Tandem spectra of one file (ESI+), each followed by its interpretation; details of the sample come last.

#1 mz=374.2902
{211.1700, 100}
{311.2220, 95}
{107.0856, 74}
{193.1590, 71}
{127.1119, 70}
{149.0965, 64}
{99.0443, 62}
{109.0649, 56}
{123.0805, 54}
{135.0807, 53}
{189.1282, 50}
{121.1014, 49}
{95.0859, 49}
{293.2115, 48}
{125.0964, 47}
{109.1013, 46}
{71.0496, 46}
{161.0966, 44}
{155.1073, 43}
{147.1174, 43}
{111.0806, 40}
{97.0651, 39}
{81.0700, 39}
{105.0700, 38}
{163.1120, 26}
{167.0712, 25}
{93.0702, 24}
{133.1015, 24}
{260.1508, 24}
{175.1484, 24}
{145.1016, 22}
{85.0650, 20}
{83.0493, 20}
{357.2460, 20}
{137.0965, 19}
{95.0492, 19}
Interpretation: The ion is best explained as C20H40NO5+. Eluted at 238 s.
Peaks: 311.2220: C18H31O4+ loss of C2H9NO; 293.2115: C18H29O3+ loss of C2H11NO2; 211.1700: C13H23O2+ loss of C7H17NO3; 193.1590: C13H21O+ loss of C7H19NO4; 189.1282: C13H17O+ loss of C7H23NO4; 175.1484: C13H19+ loss of C7H21NO5; 167.0712: C9H11O3+; 163.1120: C11H15O+; 161.0966: C11H13O+; 155.1073: C9H15O2+; 149.0965: C10H13O+; 147.1174: C11H15+; 145.1016: C11H13+; 137.0965: C9H13O+; 135.0807: C9H11O+; 133.1015: C10H13+; 127.1119: C8H15O+; 125.0964: C8H13O+; 123.0805: C8H11O+; 121.1014: C9H13+; 111.0806: C7H11O+; 109.1013: C8H13+; 109.0649: C7H9O+; 107.0856: C8H11+; 105.0700: C8H9+; 99.0443: C5H7O2+; 97.0651: C6H9O+; 95.0859: C7H11+; 95.0492: C6H7O+; 93.0702: C7H9+; 85.0650: C5H9O+; 83.0493: C5H7O+; 81.0700: C6H9+; 71.0496: C4H7O+

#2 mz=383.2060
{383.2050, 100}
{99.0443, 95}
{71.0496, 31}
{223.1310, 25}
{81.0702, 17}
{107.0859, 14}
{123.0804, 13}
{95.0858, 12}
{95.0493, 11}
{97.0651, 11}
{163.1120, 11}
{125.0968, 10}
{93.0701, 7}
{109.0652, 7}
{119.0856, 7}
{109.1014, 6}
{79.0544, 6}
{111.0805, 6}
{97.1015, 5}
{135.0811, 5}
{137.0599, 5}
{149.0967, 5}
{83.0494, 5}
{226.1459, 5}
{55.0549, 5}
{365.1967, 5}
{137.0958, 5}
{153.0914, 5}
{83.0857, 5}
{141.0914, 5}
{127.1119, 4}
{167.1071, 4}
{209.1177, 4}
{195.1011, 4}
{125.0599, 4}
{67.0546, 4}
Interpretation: Ion formula probably C20H31O7+. Another ion of the same compound would help confirm this. Eluted at 241 s.
Peaks: 383.2050: C20H31O7+ precursor; 365.1967: C20H29O6+ loss of H2O; 209.1177: C12H17O3+ loss of C8H14O4; 195.1011: C11H15O3+ loss of C9H16O4; 167.1071: C10H15O2+; 163.1120: C11H15O+; 153.0914: C9H13O2+; 149.0967: C10H13O+; 141.0914: C8H13O2+; 137.0958: C9H13O+; 137.0599: C8H9O2+; 135.0811: C9H11O+; 127.1119: C8H15O+; 125.0968: C8H13O+; 125.0599: C7H9O2+; 123.0804: C8H11O+; 119.0856: C9H11+; 111.0805: C7H11O+; 109.1014: C8H13+; 109.0652: C7H9O+; 107.0859: C8H11+; 99.0443: C5H7O2+; 97.1015: C7H13+; 97.0651: C6H9O+; 95.0858: C7H11+; 95.0493: C6H7O+; 93.0701: C7H9+; 83.0857: C6H11+; 83.0494: C5H7O+; 81.0702: C6H9+; 79.0544: C6H7+; 71.0496: C4H7O+; 67.0546: C5H7+; 55.0549: C4H7+

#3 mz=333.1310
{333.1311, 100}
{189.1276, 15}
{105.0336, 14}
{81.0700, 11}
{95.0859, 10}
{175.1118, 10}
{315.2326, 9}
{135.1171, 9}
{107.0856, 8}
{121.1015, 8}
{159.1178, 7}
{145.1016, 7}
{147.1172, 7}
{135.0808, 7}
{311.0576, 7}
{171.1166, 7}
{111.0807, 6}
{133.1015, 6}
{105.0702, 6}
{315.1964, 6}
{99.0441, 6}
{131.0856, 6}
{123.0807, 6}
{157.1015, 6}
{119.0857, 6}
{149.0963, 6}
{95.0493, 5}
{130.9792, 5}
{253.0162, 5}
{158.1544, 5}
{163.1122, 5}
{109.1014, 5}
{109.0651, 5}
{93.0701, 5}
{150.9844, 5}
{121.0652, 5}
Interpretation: C16H22NaO6+; most likely C16H22O6 as [M+Na]+. No structure assigned. Eluted at 253 s.
Peaks: 333.1311: C16H22NaO6+ precursor; 189.1276: C13H17O+ loss of C3H5NaO5; 175.1118: C12H15O+ loss of C4H7NaO5; 171.1166: C13H15+ loss of C3H7NaO6; 163.1122: C11H15O+ loss of C5H7NaO5; 159.1178: C12H15+ loss of C4H7NaO6; 157.1015: C12H13+ loss of C4H9NaO6; 149.0963: C10H13O+ loss of C6H9NaO5; 147.1172: C11H15+ loss of C5H7NaO6; 145.1016: C11H13+ loss of C5H9NaO6; 135.1171: C10H15+ loss of C6H7NaO6; 135.0808: C9H11O+ loss of C7H11NaO5; 133.1015: C10H13+; 131.0856: C10H11+; 123.0807: C8H11O+; 121.1015: C9H13+; 121.0652: C8H9O+; 119.0857: C9H11+; 111.0807: C7H11O+; 109.1014: C8H13+; 109.0651: C7H9O+; 107.0856: C8H11+; 105.0702: C8H9+; 105.0336: C7H5O+; 99.0441: C5H7O2+; 95.0859: C7H11+; 95.0493: C6H7O+; 93.0701: C7H9+; 81.0700: C6H9+

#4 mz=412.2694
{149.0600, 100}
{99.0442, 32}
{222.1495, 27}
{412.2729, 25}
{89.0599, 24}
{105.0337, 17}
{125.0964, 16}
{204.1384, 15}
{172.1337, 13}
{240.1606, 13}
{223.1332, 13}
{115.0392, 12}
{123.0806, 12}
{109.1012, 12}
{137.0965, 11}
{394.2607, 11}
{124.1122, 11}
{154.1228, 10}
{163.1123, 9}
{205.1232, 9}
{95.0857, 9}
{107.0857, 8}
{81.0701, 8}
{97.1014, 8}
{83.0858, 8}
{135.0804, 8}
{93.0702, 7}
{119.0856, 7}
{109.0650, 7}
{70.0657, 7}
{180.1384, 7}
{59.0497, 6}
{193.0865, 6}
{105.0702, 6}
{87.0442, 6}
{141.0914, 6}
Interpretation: Ion formula probably C22H38NO6+. Eluted at 269 s.
Peaks: 412.2729: C22H38NO6+ precursor; 394.2607: C22H36NO5+ loss of H2O; 240.1606: C13H22NO3+ loss of C9H16O3; 223.1332: C13H19O3+ loss of C9H19NO3; 222.1495: C13H20NO2+ loss of C9H18O4; 205.1232: C13H17O2+; 204.1384: C13H18NO+; 193.0865: C11H13O3+; 180.1384: C11H18NO+; 172.1337: C9H18NO2+; 163.1123: C11H15O+; 154.1228: C9H16NO+; 149.0600: C9H9O2+; 141.0914: C8H13O2+; 137.0965: C9H13O+; 135.0804: C9H11O+; 125.0964: C8H13O+; 124.1122: C8H14N+; 123.0806: C8H11O+; 119.0856: C9H11+; 115.0392: C5H7O3+; 109.1012: C8H13+; 109.0650: C7H9O+; 107.0857: C8H11+; 105.0702: C8H9+; 105.0337: C7H5O+; 99.0442: C5H7O2+; 97.1014: C7H13+; 95.0857: C7H11+; 93.0702: C7H9+; 87.0442: C4H7O2+; 83.0858: C6H11+; 81.0701: C6H9+; 70.0657: C4H8N+; 59.0497: C3H7O+

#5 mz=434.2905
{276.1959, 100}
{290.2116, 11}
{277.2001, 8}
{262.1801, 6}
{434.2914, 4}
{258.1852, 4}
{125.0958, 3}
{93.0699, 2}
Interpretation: Precursor ion composition C25H40NO5+; no structure assigned. Eluted at 274 s.
Peaks: 434.2914: C25H40NO5+ precursor; 290.2116: C18H28NO2+ loss of C7H12O3; 276.1959: C17H26NO2+ loss of C8H14O3; 262.1801: C16H24NO2+ loss of C9H16O3

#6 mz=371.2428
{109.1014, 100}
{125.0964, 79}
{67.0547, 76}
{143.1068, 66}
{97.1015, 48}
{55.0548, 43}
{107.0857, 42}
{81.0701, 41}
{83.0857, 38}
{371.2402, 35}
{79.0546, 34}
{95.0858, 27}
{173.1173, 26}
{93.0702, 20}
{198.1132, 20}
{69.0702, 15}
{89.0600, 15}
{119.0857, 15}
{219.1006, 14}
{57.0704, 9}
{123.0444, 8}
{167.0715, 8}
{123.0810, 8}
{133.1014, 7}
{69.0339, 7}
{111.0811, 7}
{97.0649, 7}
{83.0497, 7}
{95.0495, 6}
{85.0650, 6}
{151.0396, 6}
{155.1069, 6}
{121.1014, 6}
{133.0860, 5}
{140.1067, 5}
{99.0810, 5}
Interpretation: C20H35O6+; most likely C20H34O6 as [M+H]+. No structure assigned. Eluted at 280 s.
Peaks: 371.2402: C20H35O6+ precursor; 173.1173: C9H17O3+ loss of C11H18O3; 155.1069: C9H15O2+; 151.0396: C8H7O3+; 143.1068: C8H15O2+; 133.1014: C10H13+; 133.0860: C6H13O3+; 125.0964: C8H13O+; 123.0810: C8H11O+; 123.0444: C7H7O2+; 121.1014: C9H13+; 119.0857: C9H11+; 111.0811: C7H11O+; 109.1014: C8H13+; 107.0857: C8H11+; 99.0810: C6H11O+; 97.1015: C7H13+; 97.0649: C6H9O+; 95.0858: C7H11+; 95.0495: C6H7O+; 93.0702: C7H9+; 89.0600: C4H9O2+; 85.0650: C5H9O+; 83.0857: C6H11+; 83.0497: C5H7O+; 81.0701: C6H9+; 79.0546: C6H7+; 69.0702: C5H9+; 69.0339: C4H5O+; 67.0547: C5H7+; 57.0704: C4H9+; 55.0548: C4H7+

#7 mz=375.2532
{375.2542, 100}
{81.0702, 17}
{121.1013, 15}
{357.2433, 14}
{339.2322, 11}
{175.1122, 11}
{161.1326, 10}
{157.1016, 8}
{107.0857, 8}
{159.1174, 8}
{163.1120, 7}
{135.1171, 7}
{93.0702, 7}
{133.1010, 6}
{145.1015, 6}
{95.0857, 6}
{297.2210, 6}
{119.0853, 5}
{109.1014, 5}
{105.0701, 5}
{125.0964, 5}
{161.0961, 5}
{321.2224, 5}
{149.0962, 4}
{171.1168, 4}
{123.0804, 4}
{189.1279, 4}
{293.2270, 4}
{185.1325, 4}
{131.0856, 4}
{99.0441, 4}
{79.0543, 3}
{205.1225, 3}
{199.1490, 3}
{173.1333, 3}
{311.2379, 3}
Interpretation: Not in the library, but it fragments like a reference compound (CC(CCC(=O)O)C1CCC2C3CC(=O)C4CC(O)CCC4(C)C3CCC12C) offset by -16.0313 = -CH4. Ion C23H35O4+, neutral C23H34O4. Treat the relationship as a lead only. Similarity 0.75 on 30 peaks. Eluted at 282 s.
Peaks: 375.2542: C23H35O4+ precursor; 357.2433: C23H33O3+ loss of H2O; 339.2322: C23H31O2+ loss of 2 H2O; 321.2224: C23H29O+ loss of 3 H2O; 199.1490: C15H19+ loss of C8H16O4; 189.1279: C13H17O+ loss of C10H18O3; 185.1325: C14H17+ loss of C9H18O4; 175.1122: C12H15O+; 173.1333: C13H17+; 171.1168: C13H15+; 163.1120: C11H15O+; 161.1326: C12H17+; 161.0961: C11H13O+; 159.1174: C12H15+; 157.1016: C12H13+; 145.1015: C11H13+; 135.1171: C10H15+; 133.1010: C10H13+; 131.0856: C10H11+; 123.0804: C8H11O+; 121.1013: C9H13+; 119.0853: C9H11+; 109.1014: C8H13+; 107.0857: C8H11+; 105.0701: C8H9+; 95.0857: C7H11+; 93.0702: C7H9+; 81.0702: C6H9+; 79.0543: C6H7+

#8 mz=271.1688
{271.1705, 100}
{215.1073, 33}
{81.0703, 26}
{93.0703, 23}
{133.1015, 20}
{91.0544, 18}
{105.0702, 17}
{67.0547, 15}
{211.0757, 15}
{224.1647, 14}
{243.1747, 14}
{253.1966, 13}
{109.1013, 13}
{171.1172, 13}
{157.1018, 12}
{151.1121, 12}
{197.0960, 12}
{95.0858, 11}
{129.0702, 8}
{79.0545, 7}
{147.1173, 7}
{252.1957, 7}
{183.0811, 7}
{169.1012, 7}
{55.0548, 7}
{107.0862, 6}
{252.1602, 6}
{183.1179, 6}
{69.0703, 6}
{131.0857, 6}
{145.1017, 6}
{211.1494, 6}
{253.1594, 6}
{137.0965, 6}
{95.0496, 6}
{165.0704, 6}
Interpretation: Ion formula C18H23O2+; adduct and structure open. Eluted at 287 s.
Peaks: 271.1705: C18H23O2+ precursor; 253.1594: C18H21O+ loss of H2O; 243.1747: C17H23O+ loss of CO; 215.1073: C14H15O2+ loss of C4H8; 197.0960: C14H13O+ loss of C4H10O; 183.1179: C14H15+ loss of C4H8O2; 183.0811: C13H11O+ loss of C5H12O; 171.1172: C13H15+ loss of C5H8O2; 169.1012: C13H13+ loss of C5H10O2; 157.1018: C12H13+ loss of C6H10O2; 151.1121: C10H15O+ loss of C8H8O; 147.1173: C11H15+ loss of C7H8O2; 145.1017: C11H13+ loss of C7H10O2; 137.0965: C9H13O+ loss of C9H10O; 133.1015: C10H13+ loss of C8H10O2; 131.0857: C10H11+ loss of C8H12O2; 129.0702: C10H9+ loss of C8H14O2; 109.1013: C8H13+ loss of C10H10O2; 107.0862: C8H11+ loss of C10H12O2; 105.0702: C8H9+ loss of C10H14O2; 95.0858: C7H11+ loss of C11H12O2; 95.0496: C6H7O+ loss of C12H16O; 93.0703: C7H9+ loss of C11H14O2; 91.0544: C7H7+ loss of C11H16O2; 81.0703: C6H9+ loss of C12H14O2; 79.0545: C6H7+ loss of C12H16O2; 69.0703: C5H9+; 67.0547: C5H7+; 55.0548: C4H7+

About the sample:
Mass spectrometer: Q Exactive
Run type: blank
Method: C18 RP-UHPLC Q Exactive positive
Project: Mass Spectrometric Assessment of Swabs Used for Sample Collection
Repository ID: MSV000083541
